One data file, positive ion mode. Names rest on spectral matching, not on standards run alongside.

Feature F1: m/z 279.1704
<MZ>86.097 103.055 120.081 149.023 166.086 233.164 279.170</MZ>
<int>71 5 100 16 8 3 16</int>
<ann>"C5H12N+ (C10H11NO3 lost)" "C8H7+ (C7H16N2O3 lost)" "C8H10N+ (C7H13NO3 lost)" "" "C9H12NO2+ (C6H11NO lost)" "" "C15H23N2O3+ (precursor)"</ann>
What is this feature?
[M+H]+ of H-Leu-Phe-OH (C15H22N2O3); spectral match. c1ccccc1CC(NC(=O)C(N)CC(C)C)C(=O)O Isomers are not excluded. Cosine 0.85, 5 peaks. Observed at 2.1 min.

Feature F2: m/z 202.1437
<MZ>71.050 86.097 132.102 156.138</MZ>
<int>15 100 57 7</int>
<ann>"C4H7O+ (C6H13NO2 lost)" "C5H12N+ (C5H8O3 lost)" "C6H14NO2+ (C4H6O lost)" "C9H18NO+ (CH2O2 lost)"</ann>
What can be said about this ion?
C10H19NO3, seen as [M+H]+. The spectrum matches C4:0 N-Acyl Leucine, C(CC(C)C)(NC(=O)CCC)C(=O)O (MSI level 2). The isomer CCCC(=O)NC(C(=O)O)C(C)CC fits about as well. Observed at 2.5 min.

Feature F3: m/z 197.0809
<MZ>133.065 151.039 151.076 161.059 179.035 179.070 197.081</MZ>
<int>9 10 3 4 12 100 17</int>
<ann>"C9H9O+ (CH2O2 + H2O lost)" "" "C9H11O2+ (CH2O2 lost)" "C10H9O2+ (2 H2O lost)" "" "C10H11O3+ (H2O lost)" "C10H13O4+ (precursor)"</ann>
Identity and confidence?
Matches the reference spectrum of Divaric acid. Formula C10H12O4, ion [M+H]+, structure Oc1cc(O)cc(CCC)c1C(=O)O. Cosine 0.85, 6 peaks. Observed at 2.7 min.

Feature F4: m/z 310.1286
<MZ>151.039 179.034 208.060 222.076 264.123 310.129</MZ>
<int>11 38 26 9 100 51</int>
<ann>"C8H7O3+ (C7H13NO3 lost)" "C9H7O4+ (C6H13NO2 lost)" "C10H10NO4+ (C5H10O2 lost)" "C11H12NO4+ (C4H8O2 lost)" "C14H18NO4+ (CH2O2 lost)" "C15H20NO6+ (precursor)"</ann>
Best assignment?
Level 2: C15H19NO6 | [M+H]+ | Cc1c(O)c(O)c(O)c2c1CN(C(CC(C)C)C(=O)O)C2=O The isomer Azacoccone F (Cc1c(O)c(O)c(O)c2c1C(=O)N(C(CC(C)C)C(=O)O)C2) fits about as well. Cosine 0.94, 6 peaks. Observed at 2.9 min.

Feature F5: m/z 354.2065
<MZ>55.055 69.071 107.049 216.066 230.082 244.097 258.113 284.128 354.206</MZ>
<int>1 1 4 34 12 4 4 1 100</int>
<ann>"" "" "" "C12H10NO3+ (C10H18 lost)" "C13H12NO3+ (C9H16 lost)" "C14H14NO3+ (C8H14 lost)" "C15H16NO3+ (C7H12 lost)" "C17H18NO3+ (C5H10 lost)" "C22H28NO3+ (precursor)"</ann>
Annotation?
[M+H]+ of C22H27NO3; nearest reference CC1CC(C)C2c3c(c(-c4ccc(O)cc4)c[nH]c3=O)OC(C)C2(C)C1, or a close isomer. Compound class: Organoheterocyclic compounds / Pyranopyridines. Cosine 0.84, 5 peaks. Observed at 4.0 min.

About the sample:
Sample origin: Epicoccum nigrum
MS platform: Q Exactive Plus
Preparation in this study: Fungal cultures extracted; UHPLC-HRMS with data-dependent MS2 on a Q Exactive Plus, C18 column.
Method: UHPLC-HRMS ddMS2 C18 Q Exactive Plus
Project: environmental fungi dataset 01
